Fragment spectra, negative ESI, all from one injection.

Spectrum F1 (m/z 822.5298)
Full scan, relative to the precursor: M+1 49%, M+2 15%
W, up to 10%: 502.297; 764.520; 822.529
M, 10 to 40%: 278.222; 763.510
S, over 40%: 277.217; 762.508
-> [M+HCOO]- of PC 18:3_18:3, C44H76NO8P (rule-based lipid annotation). Eluted at 3.6 min. Energy setting: 20.
Peak formulas, by exact mass: 277.217 C18H29O2- | 502.297 C25H45NO7P- | 762.508 C43H73NO8P- loss of C2H4O2 | 764.520 C43H75NO8P- loss of C2H2O2 | 822.529 precursor

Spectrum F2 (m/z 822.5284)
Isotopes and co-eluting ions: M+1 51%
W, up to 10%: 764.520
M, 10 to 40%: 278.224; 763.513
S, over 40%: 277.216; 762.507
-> [M+HCOO]- of PC 18:3_18:3, C44H76NO8P (rule-based lipid annotation). Eluted at 3.6 min. Energy setting: 20.
Peak formulas, by exact mass: 277.216 C18H29O2- | 762.507 C43H73NO8P- loss of C2H4O2 | 764.520 C43H75NO8P- loss of C2H2O2

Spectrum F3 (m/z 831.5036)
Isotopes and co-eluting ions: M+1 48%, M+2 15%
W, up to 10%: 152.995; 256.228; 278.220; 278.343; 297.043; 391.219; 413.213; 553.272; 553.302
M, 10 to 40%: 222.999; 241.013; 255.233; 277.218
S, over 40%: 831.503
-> Level 3: PI 16:0_18:3 | C43H77O13P | [M-H]-. Double-bond positions are not determined. Eluted at 3.6 min. Energy setting: 20.
Peak formulas, by exact mass: 152.995 C3H6O5P- | 255.233 C16H31O2- | 277.218 C18H29O2- | 831.503 precursor

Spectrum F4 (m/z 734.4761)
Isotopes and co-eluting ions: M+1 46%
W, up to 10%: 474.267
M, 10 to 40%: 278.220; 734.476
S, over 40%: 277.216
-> Lipid: PE 18:3_18:3 (C41H70NO8P, [M-H]-). Double-bond positions are not determined. Eluted at 3.6 min. Energy setting: 20.
Peak formulas, by exact mass: 277.216 C18H29O2- | 734.476 precursor

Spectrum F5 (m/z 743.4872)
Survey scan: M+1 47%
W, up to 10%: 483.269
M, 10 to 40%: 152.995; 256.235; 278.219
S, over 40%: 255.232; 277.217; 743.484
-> Fragments are those of a phosphatidylglycerol (or its isomer BMP). Mass fits PG 16:0_18:3, C40H73O10P, as [M-H]-. Double-bond positions are not determined. Eluted at 3.6 min. Energy setting: 20.
Peak formulas, by exact mass: 152.995 C3H6O5P- | 255.232 C16H31O2- | 277.217 C18H29O2- | 483.269 C22H44O9P- | 743.484 precursor

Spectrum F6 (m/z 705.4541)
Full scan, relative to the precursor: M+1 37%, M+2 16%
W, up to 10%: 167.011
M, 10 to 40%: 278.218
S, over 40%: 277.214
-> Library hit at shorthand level: *OCC(COP(=O)(O)OC)O* with * = 2 chains, 36:6 in total | C40H67O8P | [M-H]-. Sum composition; the individual chains are not resolved. Eluted at 3.6 min. Energy setting: 20.
Peak formulas, by exact mass: 167.011 C4H8O5P-

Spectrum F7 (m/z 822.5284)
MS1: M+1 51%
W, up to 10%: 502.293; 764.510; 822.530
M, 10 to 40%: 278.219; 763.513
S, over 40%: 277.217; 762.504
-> [M+HCOO]- of PC 18:3_18:3, C44H76NO8P (rule-based lipid annotation). Eluted at 3.6 min. Energy setting: 20.
Peak formulas, by exact mass: 277.217 C18H29O2- | 502.293 C25H45NO7P- | 762.504 C43H73NO8P- loss of C2H4O2 | 822.530 precursor

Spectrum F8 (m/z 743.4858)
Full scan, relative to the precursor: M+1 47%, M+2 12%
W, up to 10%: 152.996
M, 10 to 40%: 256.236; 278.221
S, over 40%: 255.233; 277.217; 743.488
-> Level 3: PG 16:0_18:3 | C40H73O10P | [M-H]-. Eluted at 3.6 min. Energy setting: 20.
Peak formulas, by exact mass: 152.996 C3H6O5P- | 255.233 C16H31O2- | 277.217 C18H29O2- | 743.488 precursor

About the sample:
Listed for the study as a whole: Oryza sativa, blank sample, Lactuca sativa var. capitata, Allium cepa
MS platform: Waters Xevo G2 Q-Tof
Sample: tissue: leaf, stem; organism: Eutrema japonicum
Title: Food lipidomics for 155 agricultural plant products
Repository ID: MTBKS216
